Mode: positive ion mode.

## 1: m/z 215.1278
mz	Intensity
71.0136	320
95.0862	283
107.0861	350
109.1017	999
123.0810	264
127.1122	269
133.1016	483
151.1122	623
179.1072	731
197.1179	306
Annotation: C11H19O4+; most likely C11H18O4 as [M+H]+. No structure assigned. Confidence 0.94. Observed at 648 s.
Structure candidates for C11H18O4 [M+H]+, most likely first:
9,11-dioxoundecanoic acid, O=CCC(=O)CCCCCCCC(=O)O: 20%
CC(=O)C(=O)CCCCCCCC(=O)O (in silico): 4%
not listed: 76%
Fragment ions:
71.0136 C3H3O2+
95.0862 C7H11+
107.0861 C8H11+
109.1017 C8H13+
123.0810 C8H11O+ (loss of C3H8O3)
127.1122 C8H15O+ (loss of C3H4O3)
133.1016 C10H13+ (loss of CH6O4)
151.1122 C10H15O+ (loss of CH2O2 + H2O)
179.1072 C11H15O2+ (loss of 2 H2O)
197.1179 C11H17O3+ (loss of H2O)

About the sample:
Organism or sample type: Mus musculus
Acquired on: Q-Exactive
Study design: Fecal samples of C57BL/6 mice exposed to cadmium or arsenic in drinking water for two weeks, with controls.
Method: nanoLC Q-Exactive positive DDA
Material: feces
Time: 2 weeks exposure
Medium: drinking water
Strain: C57BL/6
Data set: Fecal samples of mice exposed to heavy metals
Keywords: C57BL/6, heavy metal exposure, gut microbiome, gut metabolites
